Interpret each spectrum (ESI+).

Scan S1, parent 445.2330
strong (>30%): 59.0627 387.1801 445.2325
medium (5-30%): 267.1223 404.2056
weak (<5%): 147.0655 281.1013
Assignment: The ion is C24H33N2O6+. Another ion of the same compound would help confirm this. (p = 0.94). Elutes at 0.5 min.
Peak formulas, by exact mass: 445.2325 C24H33N2O6+ (precursor); 404.2056 C22H30NO6+ (loss of C2H3N); 387.1801 C22H27O6+ (loss of C2H6N2); 267.1223 C14H19O5+

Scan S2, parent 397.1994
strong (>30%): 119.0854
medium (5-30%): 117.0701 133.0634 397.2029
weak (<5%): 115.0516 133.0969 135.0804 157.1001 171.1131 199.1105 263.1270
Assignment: The ion is C24H29O5+. (p = 0.96). Elutes at 0.8 min.
Chance of each structure for C24H30O6 [M+H-H2O]+: Dimethyldibenzylidene sorbitol, Cc1ccc(C2OC3COC(c4ccc(C)c(C)c4)OC3C(C(O)CO)O2)cc1C (0.21); Cc1ccc(C)c(C2OC3COC(c4cc(C)ccc4C)OC3C(C(O)CO)O2)c1 (0.07); something else (0.72)
Peak formulas, by exact mass: 397.2029 C24H29O5+ (precursor); 119.0854 C9H11+; 117.0701 C9H9+

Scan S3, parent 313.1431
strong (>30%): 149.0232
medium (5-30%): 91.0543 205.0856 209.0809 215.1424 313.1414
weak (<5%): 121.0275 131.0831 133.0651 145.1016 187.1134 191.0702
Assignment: The ion is C19H21O4+. Likely class: Benzene and substituted derivatives. (p = 1.00). Elutes at 1.1 min.
Peak formulas, by exact mass: 313.1414 C19H21O4+ (precursor); 215.1424 C15H19O+ (loss of C4H2O3); 209.0809 C11H13O4+; 205.0856 C12H13O3+; 191.0702 C11H11O3+; 149.0232 C8H5O3+; 121.0275 C7H5O2+; 91.0543 C7H7+

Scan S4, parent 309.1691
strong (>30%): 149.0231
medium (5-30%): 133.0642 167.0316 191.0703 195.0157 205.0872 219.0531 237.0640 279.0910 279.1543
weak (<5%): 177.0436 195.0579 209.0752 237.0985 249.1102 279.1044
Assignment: Ion C17H25O5+, likely [M+H]+ of C17H24O5; structure open. Likely class: Benzene and substituted derivatives. (p = 0.93). Elutes at 1.3 min.
Peak formulas, by exact mass: 205.0872 C12H13O3+; 191.0703 C11H11O3+; 149.0231 C8H5O3+; 133.0642 C9H9O+

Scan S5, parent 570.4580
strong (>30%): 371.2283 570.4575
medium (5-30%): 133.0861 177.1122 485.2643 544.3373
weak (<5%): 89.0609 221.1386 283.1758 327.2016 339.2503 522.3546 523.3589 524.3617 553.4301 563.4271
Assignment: Ion C29H64NO9+, likely [M+NH4]+ of C29H60O9; structure open. (p = 0.91). Elutes at 1.9 min.
Chance of each structure for C29H60O9 [M+NH4]+: CCCCCCCCCCCC(C)OCCOCCOCCOCCOCCOCCOCCOCCO (0.23); CCCCCCCCCCCCCOCCOCCOCCOCCOCCOCCOCCOCCO (0.06); CCCCCCC(CCCCCC)OCCOCCOCCOCCOCCOCCOCCOCCO (in silico) (0.03); something else (0.68)
Peak formulas, by exact mass: 570.4575 C29H64NO9+ (precursor); 553.4301 C29H61O9+ (loss of NH3); 371.2283 C16H35O9+; 327.2016 C14H31O8+; 177.1122 C8H17O4+; 133.0861 C6H13O3+

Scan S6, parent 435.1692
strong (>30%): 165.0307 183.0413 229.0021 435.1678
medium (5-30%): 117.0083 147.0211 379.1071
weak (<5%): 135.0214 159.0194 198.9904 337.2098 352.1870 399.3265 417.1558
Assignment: Ion C19H33O7P2+, likely [M+H]+ of C19H32O7P2; structure open. Likely class: Benzene and substituted derivatives. (p = 0.94). Elutes at 2.0 min.
Chance of each structure for C19H32O7P2 [M+H]+: CC(C)(C)c1ccc(OP2OCC(CO)(COP(O)O)CO2)c(C(C)(C)C)c1 (in silico) (0.20); something else (0.80)
Peak formulas, by exact mass: 435.1678 C19H33O7P2+ (precursor); 417.1558 C19H31O6P2+ (loss of H2O); 379.1071 C15H25O7P2+ (loss of C4H8); 229.0021 C5H11O6P2+; 165.0307 C5H10O4P+; 159.0194 C6H8O3P+; 147.0211 C5H8O3P+; 135.0214 C4H8O3P+

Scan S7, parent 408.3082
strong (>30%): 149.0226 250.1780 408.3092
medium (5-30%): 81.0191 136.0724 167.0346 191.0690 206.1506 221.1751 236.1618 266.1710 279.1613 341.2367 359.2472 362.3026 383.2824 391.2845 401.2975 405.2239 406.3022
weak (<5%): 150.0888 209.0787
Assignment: The ion is C24H42NO4+. Likely class: Benzene and substituted derivatives. (p = 0.99). Elutes at 3.2 min.
Peak formulas, by exact mass: 391.2845 C24H39O4+ (loss of NH3); 362.3026 C23H40NO2+ (loss of CH2O2); 250.1780 C15H24NO2+; 221.1751 C11H25O4+; 191.0690 C11H11O3+; 167.0346 C8H7O4+; 149.0226 C8H5O3+; 81.0191 CH5O4+

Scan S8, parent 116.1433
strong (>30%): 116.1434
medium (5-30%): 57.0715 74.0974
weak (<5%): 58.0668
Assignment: Ion C7H18N+, likely [M+H]+ of C7H17N; structure open. Likely class: Organonitrogen compounds. (p = 0.96). Elutes at 3.5 min.
Peak formulas, by exact mass: 116.1434 C7H18N+ (precursor); 74.0974 C4H12N+ (loss of C3H6)

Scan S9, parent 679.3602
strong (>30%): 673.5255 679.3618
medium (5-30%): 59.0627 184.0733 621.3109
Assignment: No annotation. Elutes at 4.6 min.

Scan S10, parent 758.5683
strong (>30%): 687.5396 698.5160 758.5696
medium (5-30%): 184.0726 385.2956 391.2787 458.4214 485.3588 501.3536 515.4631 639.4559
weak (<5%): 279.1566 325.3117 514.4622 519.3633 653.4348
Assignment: [M+H]+ of PC 34:2, C42H80NO8P. (p = 0.91). Elutes at 5.1 min.
Peak formulas, by exact mass: 758.5696 C42H81NO8P+ (precursor); 698.5160 C39H73NO7P+ (loss of C3H8O); 515.4631 C31H63O5+; 501.3536 C24H54O8P+; 485.3588 C24H54O7P+; 458.4214 C27H56NO4+; 385.2956 C22H41O5+; 184.0726 C5H15NO4P+

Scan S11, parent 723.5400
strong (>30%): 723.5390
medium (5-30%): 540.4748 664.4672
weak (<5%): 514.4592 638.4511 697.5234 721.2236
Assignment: Ion C39H77N2NaO6P+, likely [M+Na]+ of C39H77N2O6P; structure open. Likely class: Sphingolipids. (p = 0.96). Elutes at 5.4 min.
Peak formulas, by exact mass: 723.5390 C39H77N2NaO6P+ (precursor); 664.4672 C36H68NNaO6P+ (loss of C3H9N); 638.4511 C34H66NNaO6P+ (loss of C5H11N)

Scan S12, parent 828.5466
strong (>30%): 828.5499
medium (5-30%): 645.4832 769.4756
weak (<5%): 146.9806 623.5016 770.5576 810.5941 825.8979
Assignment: Ion C46H80NNaO8P+, likely [M+Na]+ of C46H80NO8P; structure open. Likely class: Glycerophospholipids. (p = 0.92). Elutes at 6.0 min.
Peak formulas, by exact mass: 828.5499 C46H80NNaO8P+ (precursor); 769.4756 C43H71NaO8P+ (loss of C3H9N)

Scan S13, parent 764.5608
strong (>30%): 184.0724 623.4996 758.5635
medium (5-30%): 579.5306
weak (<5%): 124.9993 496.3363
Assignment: [M+H]+ of PC O-36:6, C44H78NO7P (rule-based lipid annotation). Sum composition; the individual chains are not resolved. Elutes at 6.3 min.
Peak formulas, by exact mass: 579.5306 C37H71O4+; 184.0724 C5H15NO4P+

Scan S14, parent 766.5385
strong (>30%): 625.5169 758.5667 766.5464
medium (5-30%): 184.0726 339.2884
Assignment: Level 4: C43H77NO8P+. Elutes at 6.5 min.
Peak formulas, by exact mass: 766.5464 C43H77NO8P+ (precursor); 339.2884 C21H39O3+; 184.0726 C5H15NO4P+

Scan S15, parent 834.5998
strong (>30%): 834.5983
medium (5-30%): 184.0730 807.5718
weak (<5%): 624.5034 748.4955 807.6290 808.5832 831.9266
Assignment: Fragments are those of a phosphatidylcholine. Mass fits PC 40:6, C48H84NO8P, as [M+H]+. Elutes at 6.7 min.
Peak formulas, by exact mass: 834.5983 C48H85NO8P+ (precursor); 808.5832 C46H83NO8P+ (loss of C2H2); 807.5718 C46H82NO8P+•; 748.4955 C42H71NO8P+ (loss of C6H14); 184.0730 C5H15NO4P+

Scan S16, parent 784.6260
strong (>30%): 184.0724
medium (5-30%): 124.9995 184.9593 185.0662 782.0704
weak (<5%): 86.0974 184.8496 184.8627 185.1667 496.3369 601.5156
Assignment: Not annotated. Elutes at 6.7 min.

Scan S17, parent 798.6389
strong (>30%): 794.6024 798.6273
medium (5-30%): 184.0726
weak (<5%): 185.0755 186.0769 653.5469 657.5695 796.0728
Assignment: [M+H]+ of PC O-38:3, C46H88NO7P (rule-based lipid annotation). Elutes at 7.4 min.
Peak formulas, by exact mass: 798.6273 C46H89NO7P+ (precursor); 184.0726 C5H15NO4P+

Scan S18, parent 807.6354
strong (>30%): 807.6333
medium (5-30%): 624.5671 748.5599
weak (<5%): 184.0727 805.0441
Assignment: [M+Na]+ of SM 40:2;O2, C45H89N2O6P. (p = 0.99). Elutes at 7.6 min.
Peak formulas, by exact mass: 807.6333 C45H89N2NaO6P+ (precursor); 748.5599 C42H80NNaO6P+ (loss of C3H9N)

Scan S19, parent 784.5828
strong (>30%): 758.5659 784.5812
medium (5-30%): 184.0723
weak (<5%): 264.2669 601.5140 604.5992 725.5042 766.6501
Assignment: Ion C44H83NO8P+, likely [M+H]+ of C44H82NO8P; structure open. Likely class: Glycerophospholipids. (p = 0.93). Elutes at 7.8 min.
Peak formulas, by exact mass: 784.5812 C44H83NO8P+ (precursor); 758.5659 C42H81NO8P+ (loss of C2H2); 184.0723 C5H15NO4P+

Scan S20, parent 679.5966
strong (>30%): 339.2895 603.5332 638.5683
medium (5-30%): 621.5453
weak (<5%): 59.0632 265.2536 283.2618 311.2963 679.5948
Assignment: The ion is C41H79N2O5+. Another ion of the same compound would help confirm this. (p = 0.95). Elutes at 8.1 min.
Peak formulas, by exact mass: 679.5948 C41H79N2O5+ (precursor); 638.5683 C39H76NO5+ (loss of C2H3N); 621.5453 C39H73O5+ (loss of C2H6N2); 603.5332 C39H71O4+ (loss of C2H8N2O); 339.2895 C21H39O3+

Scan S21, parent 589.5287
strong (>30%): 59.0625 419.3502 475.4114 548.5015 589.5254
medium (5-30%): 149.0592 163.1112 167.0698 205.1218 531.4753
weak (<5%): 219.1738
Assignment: The ion is C37H69N2O3+. Another ion of the same compound would help confirm this. (p = 0.96). Elutes at 8.2 min.
Peak formulas, by exact mass: 589.5254 C37H69N2O3+ (precursor); 548.5015 C35H66NO3+ (loss of C2H3N); 531.4753 C35H63O3+ (loss of C2H6N2); 475.4114 C31H55O3+; 419.3502 C27H47O3+; 219.1738 C15H23O+; 205.1218 C13H17O2+; 167.0698 C9H11O3+; 163.1112 C11H15O+; 149.0592 C9H9O2+

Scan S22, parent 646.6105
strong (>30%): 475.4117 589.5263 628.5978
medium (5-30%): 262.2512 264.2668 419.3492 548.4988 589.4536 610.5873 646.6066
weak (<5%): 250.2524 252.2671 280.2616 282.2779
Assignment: Ion C42H80NO3+, likely [M+H]+ of C42H79NO3; structure open. (p = 0.90). Elutes at 8.2 min.
Peak formulas, by exact mass: 646.6066 C42H80NO3+ (precursor); 628.5978 C42H78NO2+ (loss of H2O); 610.5873 C42H76NO+ (loss of 2 H2O); 475.4117 C31H55O3+; 419.3492 C27H47O3+; 282.2779 C18H36NO+; 264.2668 C18H34N+; 262.2512 C18H32N+

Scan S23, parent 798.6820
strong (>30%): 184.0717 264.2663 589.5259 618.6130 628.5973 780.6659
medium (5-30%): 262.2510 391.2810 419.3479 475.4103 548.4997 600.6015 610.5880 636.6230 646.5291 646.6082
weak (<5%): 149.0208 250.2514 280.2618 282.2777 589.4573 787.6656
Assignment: hexosylceramide; HexCer 41:1;O2; C47H91NO8; [M+H]+. Sum composition; the individual chains are not resolved. Elutes at 8.2 min.
Peak formulas, by exact mass: 780.6659 C47H90NO7+ (loss of H2O); 646.6082 C42H80NO3+; 646.5291 C36H72NO8+; 618.6130 C41H80NO2+; 548.4997 C35H66NO3+; 391.2810 C24H39O4+; 282.2777 C18H36NO+; 264.2663 C18H34N+; 262.2510 C18H32N+; 250.2514 C17H32N+

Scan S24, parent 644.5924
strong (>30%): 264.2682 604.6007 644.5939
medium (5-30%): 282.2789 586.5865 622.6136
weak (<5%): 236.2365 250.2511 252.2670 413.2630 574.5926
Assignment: Ion C40H79NNaO3+, likely [M+Na]+ of C40H79NO3; structure open. Likely class: Sphingolipids. (p = 0.97). Elutes at 8.5 min.
Peak formulas, by exact mass: 644.5939 C40H79NNaO3+ (precursor); 586.5865 C38H77NNaO+ (loss of C2H2O2); 282.2789 C18H36NO+; 264.2682 C18H34N+; 252.2670 C17H34N+

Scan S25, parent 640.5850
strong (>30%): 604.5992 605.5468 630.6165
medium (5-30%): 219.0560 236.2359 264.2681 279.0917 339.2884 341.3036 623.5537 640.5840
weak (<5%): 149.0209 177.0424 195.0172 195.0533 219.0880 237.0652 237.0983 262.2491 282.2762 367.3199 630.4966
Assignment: The ion is C39H78NO5+. Likely class: Glycerolipids. (p = 1.00). Elutes at 8.5 min.
Peak formulas, by exact mass: 640.5840 C39H78NO5+ (precursor); 605.5468 C39H73O4+ (loss of H2O + NH3); 341.3036 C21H41O3+; 339.2884 C21H39O3+; 264.2681 C18H34N+; 236.2359 C16H30N+

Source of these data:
Source: Homo sapiens
Material: plasma
Dataset: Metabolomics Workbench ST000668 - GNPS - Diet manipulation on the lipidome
Keywords: Metabolomics Workbench, ST000668, MS analysis
Accession: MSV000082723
